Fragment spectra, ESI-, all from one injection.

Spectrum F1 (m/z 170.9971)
170.9971; 100 <C3H7O6S- precursor>,
127.1128; 19,
127.0766; 34,
96.9601; 76 <HO4S- loss of C3H6O2>,
71.0504; 6,
59.0138; 10 <C2H3O2->
ID: Ion formula C3H7O6S-; adduct and structure open. Likely class: Organic sulfuric acids and derivatives. RT = 1423 s CE 40.

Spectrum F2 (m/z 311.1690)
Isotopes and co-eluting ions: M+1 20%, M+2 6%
311.1692; 100 <C17H27O3S- precursor>,
306.8958; 2,
235.8762; 2,
197.0283; 4 <C9H9O3S->,
194.9224; 2,
184.0201; 6 <C8H8O3S-•>,
183.0123; 41 <C8H7O3S->,
170.0041; 2,
103.0052; 2
ID: C17H27O3S-; most likely C17H28O3S as [M-H]-. No structure assigned. Likely class: Benzene and substituted derivatives. RT = 1427 s CE 40.
Chance of each structure for C17H28O3S [M-H]-: 4-undecan-3-ylbenzenesulfonic acid, CCCCCCCCC(CC)c1ccc(S(=O)(=O)O)cc1 (0.13); 4-undecan-6-ylbenzenesulfonic acid, CCCCCC(CCCCC)c1ccc(S(=O)(=O)O)cc1 (0.11); C11-LAS, CCCCCCC(CCCC)c1ccc(S(=O)(=O)O)cc1 (0.07); 4-undecan-2-ylbenzenesulfonic acid, CCCCCCCCCC(C)c1ccc(S(=O)(=O)O)cc1 (0.07); other (0.62)

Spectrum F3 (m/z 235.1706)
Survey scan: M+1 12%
235.1694; 10 <C15H23O2- precursor>,
229.1352; 2,
220.1471; 100 <C14H20O2-•>,
208.8593; 2,
205.1234; 9 <C13H17O2- loss of C2H6>,
190.8490; 8,
178.0997; 5,
177.0922; 6 <C11H13O2- loss of C4H10>,
156.8946; 2,
99.9255; 2,
88.0006; 2,
61.9881; 4
ID: C15H23O2-; most likely C15H24O2 as [M-H]-. No structure assigned. RT = 1429 s CE 40.
Chance of each structure for C15H24O2 [M-H]-: 2,6-di-tert-butyl-4-methoxyphenol, COc1cc(C(C)(C)C)c(O)c(C(C)(C)C)c1 (0.31); 2,5-Di-tert-butyl-4-methoxyphenol, COc1cc(C(C)(C)C)c(O)cc1C(C)(C)C (0.16); other (0.53)

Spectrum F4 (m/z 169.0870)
125.0972; 100 <C8H13O- loss of CO2>,
71.0139; 12 <C3H3O2- loss of C6H10O>,
57.9407; 8,
57.0343; 14 <C3H5O->
ID: C9H13O3-; most likely C9H14O3 as [M-H]-. No structure assigned. RT = 1433 s CE 40.
Chance of each structure for C9H14O3 [M-H]-: CC(=O)C1CC(C(=O)O)C1(C)C (0.09); 2,2-dimethyl-4-oxocyclohexane-1-carboxylic acid, CC1(C)CC(=O)CCC1C(=O)O (0.08); 3,3-dimethyl-4-oxocyclohexane-1-carboxylic acid, CC1(C)CC(C(=O)O)CCC1=O (0.05); 2,2-dimethyl-5-oxocyclohexane-1-carboxylic acid, CC1(C)CCC(=O)CC1C(=O)O (0.04); 1-methyl-2-oxabicyclo[2.2.2]octane-3-carboxylic acid, CC12CCC(CC1)C(C(=O)O)O2 (0.03); other (0.71)

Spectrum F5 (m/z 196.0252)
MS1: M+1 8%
196.0252; 50 <C8H6NO5- precursor>,
181.0017; 100,
178.9030; 13,
178.8239; 3,
177.8952; 85,
160.8922; 7,
153.0192; 14 <C7H5O4- loss of HNCO>,
135.0088; 37,
125.0245; 10 <C6H5O3- loss of C2HNO2>,
117.9285; 9,
116.9287; 4,
107.0138; 8
ID: C8H6NO5-; most likely C8H7NO5 as [M-H]-. No structure assigned. RT = 1434 s CE 40.
Chance of each structure for C8H7NO5 [M-H]-: 5-Nitrovanillin, COc1cc(C=O)cc([N+](=O)[O-])c1O (0.60); (4-hydroxy-3-methoxyphenyl)-nitromethanone, COc1cc(C(=O)[N+](=O)[O-])ccc1O (0.03); other (0.37)

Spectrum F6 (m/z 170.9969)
170.9969; 100 <C3H7O6S- precursor>,
165.0558; 6,
153.0922; 7,
127.1126; 18,
127.0763; 38,
96.9601; 70 <HO4S- loss of C3H6O2>,
59.0137; 10 <C2H3O2->
ID: Ion formula C3H7O6S-; adduct and structure open. RT = 1435 s CE 40.

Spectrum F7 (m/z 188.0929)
125.1138; 8,
114.0565; 9 <C5H8NO2- loss of C3H6O2>,
102.0560; 100 <C4H8NO2- loss of C4H6O2>,
99.9259; 11,
73.0292; 10 <C3H5O2->,
56.9956; 9
ID: Ion formula C8H14NO4-; adduct and structure open. RT = 1435 s CE 40.

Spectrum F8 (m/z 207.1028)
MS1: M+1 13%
207.1024; 90 <C12H15O3- precursor>,
137.0244; 95 <C7H5O3- loss of C5H10>,
99.8860; 12,
93.0346; 100 <C6H5O->,
91.0192; 12,
85.0664; 15 <C5H9O->,
69.8870; 11,
63.0321; 11,
61.9881; 15
ID: Ion formula C12H15O3-; adduct and structure open. Likely class: Benzene and substituted derivatives. RT = 1437 s CE 40.

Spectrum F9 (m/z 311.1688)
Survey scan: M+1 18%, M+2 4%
311.1692; 100 <C17H27O3S- precursor>,
197.0281; 3 <C9H9O3S->,
184.0197; 4,
183.0122; 44 <C8H7O3S->,
179.9642; 2,
114.0062; 2,
73.8989; 2
ID: C17H27O3S-; most likely C17H28O3S as [M-H]-. No structure assigned. Likely class: Benzene and substituted derivatives. RT = 1438 s CE 40.
Chance of each structure for C17H28O3S [M-H]-: 4-undecan-3-ylbenzenesulfonic acid, CCCCCCCCC(CC)c1ccc(S(=O)(=O)O)cc1 (0.13); 4-undecan-6-ylbenzenesulfonic acid, CCCCCC(CCCCC)c1ccc(S(=O)(=O)O)cc1 (0.11); C11-LAS, CCCCCCC(CCCC)c1ccc(S(=O)(=O)O)cc1 (0.07); 4-undecan-2-ylbenzenesulfonic acid, CCCCCCCCCC(C)c1ccc(S(=O)(=O)O)cc1 (0.07); other (0.62)

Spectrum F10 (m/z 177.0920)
177.0919; 100 <C11H13O2- precursor>,
159.8918; 12,
149.0977; 21 <C10H13O- loss of CO>,
73.0296; 17 <C3H5O2->
ID: C11H13O2-; most likely C11H14O2 as [M-H]-. No structure assigned. RT = 1438 s CE 40.

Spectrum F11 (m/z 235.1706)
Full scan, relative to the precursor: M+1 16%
235.1697; 11 <C15H23O2- precursor>,
220.1471; 100 <C14H20O2-•>,
218.0948; 2,
216.8629; 2,
205.1237; 11 <C13H17O2- loss of C2H6>,
190.8491; 9,
178.1003; 5,
177.0927; 5 <C11H13O2- loss of C4H10>,
88.0003; 2,
62.9812; 1,
61.9882; 4
ID: C15H23O2-; most likely C15H24O2 as [M-H]-. No structure assigned. Likely class: Phenols. RT = 1440 s CE 40.
Chance of each structure for C15H24O2 [M-H]-: 2,6-di-tert-butyl-4-methoxyphenol, COc1cc(C(C)(C)C)c(O)c(C(C)(C)C)c1 (0.31); 2,5-Di-tert-butyl-4-methoxyphenol, COc1cc(C(C)(C)C)c(O)cc1C(C)(C)C (0.16); other (0.53)

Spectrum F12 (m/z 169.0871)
125.0972; 100 <C8H13O- loss of CO2>,
81.9530; 10,
71.0139; 15 <C3H3O2- loss of C6H10O>,
66.0347; 18,
57.0343; 8 <C3H5O->,
52.0191; 9
ID: C9H13O3-; most likely C9H14O3 as [M-H]-. No structure assigned. RT = 1444 s CE 40.
Chance of each structure for C9H14O3 [M-H]-: CC(=O)C1CC(C(=O)O)C1(C)C (0.09); 2,2-dimethyl-4-oxocyclohexane-1-carboxylic acid, CC1(C)CC(=O)CCC1C(=O)O (0.08); 3,3-dimethyl-4-oxocyclohexane-1-carboxylic acid, CC1(C)CC(C(=O)O)CCC1=O (0.05); 2,2-dimethyl-5-oxocyclohexane-1-carboxylic acid, CC1(C)CCC(=O)CC1C(=O)O (0.04); 1-methyl-2-oxabicyclo[2.2.2]octane-3-carboxylic acid, CC12CCC(CC1)C(C(=O)O)O2 (0.03); other (0.71)

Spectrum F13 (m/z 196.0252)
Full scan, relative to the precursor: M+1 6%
196.0253; 49 <C8H6NO5- precursor>,
181.0019; 100,
178.9037; 8,
177.8954; 75,
160.8926; 8,
153.0194; 12 <C7H5O4- loss of HNCO>,
135.0087; 32,
125.0237; 6 <C6H5O3- loss of C2HNO2>,
122.1294; 3,
117.9286; 8,
107.0139; 7,
97.0296; 3,
79.0191; 4 <C5H3O->,
76.0989; 3
ID: C8H6NO5-; most likely C8H7NO5 as [M-H]-. No structure assigned. Likely class: Benzene and substituted derivatives. RT = 1445 s CE 40.
Chance of each structure for C8H7NO5 [M-H]-: 5-Nitrovanillin, COc1cc(C=O)cc([N+](=O)[O-])c1O (0.60); (4-hydroxy-3-methoxyphenyl)-nitromethanone, COc1cc(C(=O)[N+](=O)[O-])ccc1O (0.03); other (0.37)

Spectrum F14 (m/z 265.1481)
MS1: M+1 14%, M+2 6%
265.1477; 90 <C12H25O4S- precursor>,
208.7817; 4,
204.2622; 4,
192.2353; 4,
157.1298; 3,
140.9324; 3,
96.9601; 100 <HO4S->
ID: C12H25O4S-; most likely C12H26O4S as [M-H]-. No structure assigned. Likely class: Organic sulfuric acids and derivatives. RT = 1446 s CE 40.
Chance of each structure for C12H26O4S [M-H]-: Dodecyl sulfate, CCCCCCCCCCCCOS(=O)(=O)O (0.30); other (0.70)

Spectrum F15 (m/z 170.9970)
170.9970; 100 <C3H7O6S- precursor>,
127.1124; 13,
127.0765; 28,
105.9672; 6,
96.9600; 69 <HO4S- loss of C3H6O2>,
61.8914; 5,
59.0138; 7 <C2H3O2->
ID: Ion formula C3H7O6S-; adduct and structure open. RT = 1446 s CE 40.

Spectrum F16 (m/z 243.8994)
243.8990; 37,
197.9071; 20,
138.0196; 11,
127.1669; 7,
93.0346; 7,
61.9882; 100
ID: Unassigned. RT = 1446 s CE 40.

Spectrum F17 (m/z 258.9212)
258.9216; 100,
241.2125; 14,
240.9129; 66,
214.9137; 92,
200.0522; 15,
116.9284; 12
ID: Not annotated. RT = 1447 s CE 40.

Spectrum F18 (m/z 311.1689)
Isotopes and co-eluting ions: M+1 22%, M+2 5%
311.1692; 100 <C17H27O3S- precursor>,
299.7758; 2,
197.0283; 3 <C9H9O3S->,
184.0200; 6 <C8H8O3S-•>,
183.0124; 46 <C8H7O3S->,
167.9464; 2,
84.0469; 2
ID: C17H27O3S-; most likely C17H28O3S as [M-H]-. No structure assigned. RT = 1449 s CE 40.
Chance of each structure for C17H28O3S [M-H]-: 4-undecan-3-ylbenzenesulfonic acid, CCCCCCCCC(CC)c1ccc(S(=O)(=O)O)cc1 (0.13); 4-undecan-6-ylbenzenesulfonic acid, CCCCCC(CCCCC)c1ccc(S(=O)(=O)O)cc1 (0.11); C11-LAS, CCCCCCC(CCCC)c1ccc(S(=O)(=O)O)cc1 (0.07); 4-undecan-2-ylbenzenesulfonic acid, CCCCCCCCCC(C)c1ccc(S(=O)(=O)O)cc1 (0.07); other (0.62)

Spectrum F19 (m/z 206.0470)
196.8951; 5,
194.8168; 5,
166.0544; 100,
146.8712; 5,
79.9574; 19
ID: Unassigned. RT = 1449 s CE 40.

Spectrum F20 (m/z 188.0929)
188.0935; 8 <C8H14NO4- precursor>,
136.0854; 6,
102.9649; 6,
102.0561; 100 <C4H8NO2- loss of C4H6O2>,
73.0297; 12 <C3H5O2->,
64.9440; 6
ID: Ion formula C8H14NO4-; adduct and structure open. RT = 1450 s CE 40.

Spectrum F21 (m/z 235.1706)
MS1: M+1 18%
235.1703; 11 <C15H23O2- precursor>,
229.1521; 2,
220.1470; 100 <C14H20O2-•>,
218.0955; 2,
214.0638; 2,
208.8600; 2,
205.1239; 12 <C13H17O2- loss of C2H6>,
190.8483; 10,
178.1003; 5,
177.0919; 7 <C11H13O2- loss of C4H10>,
156.8947; 2,
118.1409; 2,
99.9258; 3,
88.0004; 2,
61.9882; 6,
60.9241; 2
ID: C15H23O2-; most likely C15H24O2 as [M-H]-. No structure assigned. RT = 1451 s CE 40.
Chance of each structure for C15H24O2 [M-H]-: 2,6-di-tert-butyl-4-methoxyphenol, COc1cc(C(C)(C)C)c(O)c(C(C)(C)C)c1 (0.31); 2,5-Di-tert-butyl-4-methoxyphenol, COc1cc(C(C)(C)C)c(O)cc1C(C)(C)C (0.16); other (0.53)

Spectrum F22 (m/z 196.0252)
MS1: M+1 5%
196.0252; 42 <C8H6NO5- precursor>,
181.0018; 100,
178.9030; 10,
177.8953; 78,
153.0193; 11 <C7H5O4- loss of HNCO>,
147.0691; 3,
135.0086; 32,
125.0246; 6 <C6H5O3- loss of C2HNO2>,
117.9287; 6,
116.9283; 5,
107.0136; 5
ID: C8H6NO5-; most likely C8H7NO5 as [M-H]-. No structure assigned. Likely class: Benzene and substituted derivatives. RT = 1455 s CE 40.
Chance of each structure for C8H7NO5 [M-H]-: 5-Nitrovanillin, COc1cc(C=O)cc([N+](=O)[O-])c1O (0.60); (4-hydroxy-3-methoxyphenyl)-nitromethanone, COc1cc(C(=O)[N+](=O)[O-])ccc1O (0.03); other (0.37)

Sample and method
Mass spectrometer: Thermo Q Exactive HF-X Orbitrap
Preparation in this study: Serum extracted with 10 volumes ice-cold 80% methanol with 13C6-hippuric acid internal standard; HILIC (SeQuant ZIC-pHILIC) LC-MS on Q Exactive HF-X, full MS with polarity switching; pooled QC with data-dependent MS/MS.
Method: negative ion data-dependent MS/MS
Run type: pooled QC
Sample: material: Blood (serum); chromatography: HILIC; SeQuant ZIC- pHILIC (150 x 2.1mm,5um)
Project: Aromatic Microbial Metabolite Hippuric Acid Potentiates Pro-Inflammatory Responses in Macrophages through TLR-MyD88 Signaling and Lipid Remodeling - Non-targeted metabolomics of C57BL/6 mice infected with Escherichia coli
